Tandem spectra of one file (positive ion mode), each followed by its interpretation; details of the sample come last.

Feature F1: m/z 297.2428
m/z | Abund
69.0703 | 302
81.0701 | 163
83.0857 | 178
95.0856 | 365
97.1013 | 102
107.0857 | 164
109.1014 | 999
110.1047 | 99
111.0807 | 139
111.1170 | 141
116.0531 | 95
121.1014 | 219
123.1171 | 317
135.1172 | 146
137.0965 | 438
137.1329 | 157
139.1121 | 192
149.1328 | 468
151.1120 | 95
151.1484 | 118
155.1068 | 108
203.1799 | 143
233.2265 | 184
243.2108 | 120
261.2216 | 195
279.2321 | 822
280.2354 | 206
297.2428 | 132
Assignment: Composition C18H33O3+; not identified further. tR 5.3 min.
Assigned peaks: 69.0703 C5H9+; 81.0701 C6H9+; 83.0857 C6H11+; 95.0856 C7H11+; 97.1013 C7H13+; 107.0857 C8H11+; 109.1014 C8H13+; 111.0807 C7H11O+; 111.1170 C8H15+; 123.1171 C9H15+; 135.1172 C10H15+; 137.0965 C9H13O+; 137.1329 C10H17+; 139.1121 C9H15O+; 149.1328 C11H17+; 151.1120 C10H15O+; 151.1484 C11H19+; 155.1068 C9H15O2+; 203.1799 C15H23+; 233.2265 C17H29+; 243.2108 C18H27+; 261.2216 C18H29O+; 279.2321 C18H31O2+; 297.2428 precursor

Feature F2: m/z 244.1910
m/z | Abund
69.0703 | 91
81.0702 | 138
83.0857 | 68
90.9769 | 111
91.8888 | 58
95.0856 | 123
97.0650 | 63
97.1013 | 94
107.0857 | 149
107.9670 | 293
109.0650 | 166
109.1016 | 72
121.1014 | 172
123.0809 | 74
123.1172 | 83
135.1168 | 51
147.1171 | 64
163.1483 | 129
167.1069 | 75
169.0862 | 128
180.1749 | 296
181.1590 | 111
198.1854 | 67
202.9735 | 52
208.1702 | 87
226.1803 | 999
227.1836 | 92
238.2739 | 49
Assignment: Ion C13H26NO3+, likely [M+H]+ of C13H25NO3; structure open. Likely class: Fatty Acyls. tR 5.3 min.
Assigned peaks: 69.0703 C5H9+; 81.0702 C6H9+; 83.0857 C6H11+; 95.0856 C7H11+; 97.0650 C6H9O+; 97.1013 C7H13+; 107.0857 C8H11+; 109.0650 C7H9O+; 109.1016 C8H13+; 123.1172 C9H15+; 135.1168 C10H15+; 147.1171 C11H15+; 163.1483 C12H19+; 167.1069 C10H15O2+; 180.1749 C12H22N+; 181.1590 C12H21O+; 198.1854 C12H24NO+; 208.1702 C13H22NO+; 226.1803 C13H24NO2+
Candidates for C13H25NO3 [M+H]+, with the chance of each: 13-amino-13-oxotridecanoic acid, NC(=O)CCCCCCCCCCCC(=O)O (in silico), p=0.13; N-Undecanoylglycine, CCCCCCCCCCC(=O)NCC(=O)O, p=0.05; none of these, p=0.82

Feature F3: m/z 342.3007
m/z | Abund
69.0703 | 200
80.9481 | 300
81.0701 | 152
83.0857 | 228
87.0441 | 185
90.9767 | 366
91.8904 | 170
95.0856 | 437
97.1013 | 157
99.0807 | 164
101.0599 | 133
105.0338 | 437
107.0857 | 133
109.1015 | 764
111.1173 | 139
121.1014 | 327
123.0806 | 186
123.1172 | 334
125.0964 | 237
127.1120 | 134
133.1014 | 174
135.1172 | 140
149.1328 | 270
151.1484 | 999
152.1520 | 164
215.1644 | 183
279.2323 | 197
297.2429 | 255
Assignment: Ion C20H40NO3+, likely [M+NH4]+ of C20H36O3; structure open. tR 5.3 min.
Assigned peaks: 69.0703 C5H9+; 81.0701 C6H9+; 83.0857 C6H11+; 87.0441 C4H7O2+; 95.0856 C7H11+; 97.1013 C7H13+; 99.0807 C6H11O+; 101.0599 C5H9O2+; 105.0338 C7H5O+; 107.0857 C8H11+; 109.1015 C8H13+; 111.1173 C8H15+; 123.1172 C9H15+; 125.0964 C8H13O+; 127.1120 C8H15O+; 133.1014 C10H13+; 135.1172 C10H15+; 149.1328 C11H17+; 151.1484 C11H19+; 215.1644 C12H23O3+; 279.2323 C18H31O2+; 297.2429 C18H33O3+

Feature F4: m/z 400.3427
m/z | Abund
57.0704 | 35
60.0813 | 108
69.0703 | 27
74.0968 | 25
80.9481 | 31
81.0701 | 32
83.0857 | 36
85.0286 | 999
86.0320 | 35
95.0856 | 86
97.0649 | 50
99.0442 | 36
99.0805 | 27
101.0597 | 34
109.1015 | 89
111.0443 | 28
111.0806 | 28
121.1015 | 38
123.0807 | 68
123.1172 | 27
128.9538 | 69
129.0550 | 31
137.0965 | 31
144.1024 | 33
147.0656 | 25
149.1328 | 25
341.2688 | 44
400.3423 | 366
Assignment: Lipid: CAR 16:0 (C23H45NO4, [M+H]+). tR 5.3 min.
Assigned peaks: 60.0813 C3H10N+; 85.0286 C4H5O2+; 95.0856 C7H11+; 97.0649 C6H9O+; 109.1015 C8H13+; 341.2688 C20H37O4+; 400.3423 precursor

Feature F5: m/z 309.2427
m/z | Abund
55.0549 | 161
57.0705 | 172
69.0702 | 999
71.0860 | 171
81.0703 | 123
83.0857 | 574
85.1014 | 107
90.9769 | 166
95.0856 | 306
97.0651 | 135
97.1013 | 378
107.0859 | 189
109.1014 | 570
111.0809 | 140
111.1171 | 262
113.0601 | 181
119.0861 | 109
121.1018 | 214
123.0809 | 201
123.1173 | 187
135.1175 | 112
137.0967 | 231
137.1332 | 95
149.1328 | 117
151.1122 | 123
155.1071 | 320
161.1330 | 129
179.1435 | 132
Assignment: Composition C19H33O3+; not identified further. tR 5.2 min.
Assigned peaks: 55.0549 C4H7+; 57.0705 C4H9+; 69.0702 C5H9+; 71.0860 C5H11+; 81.0703 C6H9+; 83.0857 C6H11+; 85.1014 C6H13+; 95.0856 C7H11+; 97.0651 C6H9O+; 97.1013 C7H13+; 107.0859 C8H11+; 109.1014 C8H13+; 111.0809 C7H11O+; 111.1171 C8H15+; 113.0601 C6H9O2+; 119.0861 C9H11+; 123.1173 C9H15+; 135.1175 C10H15+; 137.0967 C9H13O+; 137.1332 C10H17+; 149.1328 C11H17+; 151.1122 C10H15O+; 155.1071 C9H15O2+; 161.1330 C12H17+; 179.1435 C12H19O+

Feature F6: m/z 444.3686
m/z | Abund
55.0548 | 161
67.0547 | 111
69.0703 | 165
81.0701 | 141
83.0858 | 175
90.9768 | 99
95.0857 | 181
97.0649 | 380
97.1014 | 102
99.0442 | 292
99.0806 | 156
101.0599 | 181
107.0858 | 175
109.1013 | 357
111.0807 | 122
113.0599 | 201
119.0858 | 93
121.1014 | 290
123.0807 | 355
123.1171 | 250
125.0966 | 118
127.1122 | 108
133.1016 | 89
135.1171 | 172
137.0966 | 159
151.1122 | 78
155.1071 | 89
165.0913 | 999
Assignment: Best ion formula, uncertain: C25H50NO5+. Another ion of the same compound would help confirm this. tR 5.3 min.
Assigned peaks: 55.0548 C4H7+; 67.0547 C5H7+; 69.0703 C5H9+; 81.0701 C6H9+; 83.0858 C6H11+; 95.0857 C7H11+; 97.0649 C6H9O+; 97.1014 C7H13+; 99.0442 C5H7O2+; 99.0806 C6H11O+; 101.0599 C5H9O2+; 107.0858 C8H11+; 109.1013 C8H13+; 111.0807 C7H11O+; 113.0599 C6H9O2+; 119.0858 C9H11+; 123.1171 C9H15+; 125.0966 C8H13O+; 127.1122 C8H15O+; 133.1016 C10H13+; 135.1171 C10H15+; 137.0966 C9H13O+; 151.1122 C10H15O+; 155.1071 C9H15O2+; 165.0913 C10H13O2+

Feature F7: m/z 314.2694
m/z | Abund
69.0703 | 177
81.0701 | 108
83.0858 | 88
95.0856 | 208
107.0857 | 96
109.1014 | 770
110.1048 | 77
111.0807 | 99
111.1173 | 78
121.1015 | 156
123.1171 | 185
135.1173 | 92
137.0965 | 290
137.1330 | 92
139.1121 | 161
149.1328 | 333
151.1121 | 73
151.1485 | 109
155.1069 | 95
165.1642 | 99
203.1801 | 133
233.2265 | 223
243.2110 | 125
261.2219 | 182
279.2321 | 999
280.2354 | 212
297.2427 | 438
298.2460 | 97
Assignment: Composition C18H36NO3+; not identified further. tR 5.3 min.
Assigned peaks: 69.0703 C5H9+; 81.0701 C6H9+; 83.0858 C6H11+; 95.0856 C7H11+; 107.0857 C8H11+; 109.1014 C8H13+; 111.0807 C7H11O+; 111.1173 C8H15+; 123.1171 C9H15+; 135.1173 C10H15+; 137.0965 C9H13O+; 137.1330 C10H17+; 139.1121 C9H15O+; 149.1328 C11H17+; 151.1121 C10H15O+; 151.1485 C11H19+; 155.1069 C9H15O2+; 165.1642 C12H21+; 203.1801 C15H23+; 233.2265 C17H29+; 243.2110 C18H27+; 261.2219 C18H29O+; 279.2321 C18H31O2+; 297.2427 C18H33O3+

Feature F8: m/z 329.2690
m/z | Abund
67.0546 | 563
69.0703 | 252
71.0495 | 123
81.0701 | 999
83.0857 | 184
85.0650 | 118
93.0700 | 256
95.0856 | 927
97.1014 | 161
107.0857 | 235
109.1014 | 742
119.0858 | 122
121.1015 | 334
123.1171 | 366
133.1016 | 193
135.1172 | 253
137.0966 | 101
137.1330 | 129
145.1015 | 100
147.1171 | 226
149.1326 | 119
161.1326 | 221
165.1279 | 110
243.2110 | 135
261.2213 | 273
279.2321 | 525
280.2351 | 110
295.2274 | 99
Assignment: Ion C19H37O4+, likely [M+H]+ of C19H36O4; structure open. tR 5.3 min.
Assigned peaks: 67.0546 C5H7+; 69.0703 C5H9+; 71.0495 C4H7O+; 81.0701 C6H9+; 83.0857 C6H11+; 85.0650 C5H9O+; 93.0700 C7H9+; 95.0856 C7H11+; 97.1014 C7H13+; 107.0857 C8H11+; 109.1014 C8H13+; 119.0858 C9H11+; 123.1171 C9H15+; 133.1016 C10H13+; 135.1172 C10H15+; 137.0966 C9H13O+; 137.1330 C10H17+; 145.1015 C11H13+; 147.1171 C11H15+; 149.1326 C11H17+; 161.1326 C12H17+; 165.1279 C11H17O+; 243.2110 C18H27+; 261.2213 C18H29O+; 279.2321 C18H31O2+; 295.2274 C18H31O3+

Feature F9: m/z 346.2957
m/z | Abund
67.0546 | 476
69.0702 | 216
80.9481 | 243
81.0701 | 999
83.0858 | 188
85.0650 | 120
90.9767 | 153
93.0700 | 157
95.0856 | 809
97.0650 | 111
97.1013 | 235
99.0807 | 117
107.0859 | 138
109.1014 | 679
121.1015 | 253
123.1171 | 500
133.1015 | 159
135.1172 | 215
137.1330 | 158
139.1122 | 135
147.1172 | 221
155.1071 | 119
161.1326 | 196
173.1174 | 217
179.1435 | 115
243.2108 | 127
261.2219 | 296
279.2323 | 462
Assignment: Ion C19H40NO4+, likely [M+NH4]+ of C19H36O4; structure open. tR 5.3 min.
Assigned peaks: 67.0546 C5H7+; 69.0702 C5H9+; 81.0701 C6H9+; 83.0858 C6H11+; 85.0650 C5H9O+; 93.0700 C7H9+; 95.0856 C7H11+; 97.0650 C6H9O+; 97.1013 C7H13+; 99.0807 C6H11O+; 107.0859 C8H11+; 109.1014 C8H13+; 123.1171 C9H15+; 133.1015 C10H13+; 135.1172 C10H15+; 137.1330 C10H17+; 139.1122 C9H15O+; 147.1172 C11H15+; 155.1071 C9H15O2+; 161.1326 C12H17+; 173.1174 C9H17O3+; 179.1435 C12H19O+; 243.2108 C18H27+; 261.2219 C18H29O+; 279.2323 C18H31O2+

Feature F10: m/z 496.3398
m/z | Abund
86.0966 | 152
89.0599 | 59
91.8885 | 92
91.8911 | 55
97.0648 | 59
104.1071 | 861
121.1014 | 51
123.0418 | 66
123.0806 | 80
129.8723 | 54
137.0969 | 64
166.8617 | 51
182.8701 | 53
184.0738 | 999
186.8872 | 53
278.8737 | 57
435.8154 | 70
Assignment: LPC 16:0, C24H50NO7P, [M+H]+; lysophosphatidylcholine by its class-specific fragments. The spectrum gives chain length, not branching or attachment site. tR 5.4 min.
Assigned peaks: 86.0966 C5H12N+; 97.0648 C6H9O+; 104.1071 C5H14NO+; 137.0969 C9H13O+; 184.0738 C5H15NO4P+

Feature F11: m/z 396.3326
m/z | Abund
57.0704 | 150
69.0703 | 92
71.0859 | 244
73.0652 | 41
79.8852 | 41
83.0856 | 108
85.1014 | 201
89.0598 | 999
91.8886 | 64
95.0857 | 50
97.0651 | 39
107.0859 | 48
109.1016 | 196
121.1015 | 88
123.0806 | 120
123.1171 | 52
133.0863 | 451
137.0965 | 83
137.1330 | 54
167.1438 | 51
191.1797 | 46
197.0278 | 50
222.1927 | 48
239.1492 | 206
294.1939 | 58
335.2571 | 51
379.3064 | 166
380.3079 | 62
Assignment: Ion C20H46NO6+, likely [M+NH4]+ of C20H42O6; structure open. tR 5.4 min.
Assigned peaks: 57.0704 C4H9+; 69.0703 C5H9+; 71.0859 C5H11+; 73.0652 C4H9O+; 83.0856 C6H11+; 85.1014 C6H13+; 89.0598 C4H9O2+; 95.0857 C7H11+; 107.0859 C8H11+; 109.1016 C8H13+; 123.1171 C9H15+; 133.0863 C6H13O3+; 137.0965 C9H13O+; 137.1330 C10H17+; 167.1438 C11H19O+; 191.1797 C14H23+; 239.1492 C10H23O6+; 379.3064 C20H43O6+
Candidates for C20H42O6 [M+NH4]+, with the chance of each: 2-[2-[2-[2-(2-decoxyethoxy)ethoxy]ethoxy]ethoxy]ethanol, CCCCCCCCCCOCCOCCOCCOCCOCCO, p=0.52; CCCCC(C)CCCCOCCOCCOCCOCCOCCO, p=0.06; CCCCCCC(C)CCOCCOCCOCCOCCOCCO, p=0.05; CC(C)CCCCCCCOCCOCCOCCOCCOCCO, p=0.04; CCCCCC(C)CCCOCCOCCOCCOCCOCCO, p=0.04; none of these, p=0.29

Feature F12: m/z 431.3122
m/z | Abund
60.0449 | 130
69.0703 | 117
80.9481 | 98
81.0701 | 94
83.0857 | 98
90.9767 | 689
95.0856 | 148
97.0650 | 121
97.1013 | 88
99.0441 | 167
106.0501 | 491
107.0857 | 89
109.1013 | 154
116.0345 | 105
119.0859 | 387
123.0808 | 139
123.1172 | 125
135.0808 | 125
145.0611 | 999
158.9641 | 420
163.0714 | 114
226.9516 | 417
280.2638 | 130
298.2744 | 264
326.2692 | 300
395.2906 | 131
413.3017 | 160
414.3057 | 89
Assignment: Ion C22H43N2O6+, likely [M+H]+ of C22H42N2O6; structure open. tR 5.4 min.
Assigned peaks: 60.0449 C2H6NO+; 69.0703 C5H9+; 81.0701 C6H9+; 83.0857 C6H11+; 95.0856 C7H11+; 97.0650 C6H9O+; 97.1013 C7H13+; 99.0441 C5H7O2+; 106.0501 C3H8NO3+; 107.0857 C8H11+; 109.1013 C8H13+; 116.0345 C4H6NO3+; 119.0859 C9H11+; 123.1172 C9H15+; 135.0808 C9H11O+; 145.0611 C5H9N2O3+; 163.0714 C5H11N2O4+; 280.2638 C18H34NO+; 298.2744 C18H36NO2+; 326.2692 C19H36NO3+; 395.2906 C22H39N2O4+; 413.3017 C22H41N2O5+
Candidates for C22H42N2O6 [M+H]+, with the chance of each: N-3-hydroxy-13-methyl-hexadecanoyl glycyl-serine, CC(C)CCCCCCCCCCCC(O)CC(=O)NCC(=O)NC(CO)C(=O)O, p=0.28; CCCCCCCCCCCCCCC(O)CC(=O)NCC(=O)NC(CO)C(=O)O (in silico), p=0.03; none of these, p=0.69

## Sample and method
Organism: Mus musculus
Acquired on: Q Exactive
Preparation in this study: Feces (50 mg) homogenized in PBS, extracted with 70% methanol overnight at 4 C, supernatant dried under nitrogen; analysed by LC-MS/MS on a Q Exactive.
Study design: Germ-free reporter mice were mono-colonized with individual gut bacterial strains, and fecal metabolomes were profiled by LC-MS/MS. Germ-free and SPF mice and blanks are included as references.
Treatment: mono-colonized with Bacteroides dorei
Material: feces
Study: Mono-Colonized GF Reporter Mice
Keywords: Germ-free, Mouse
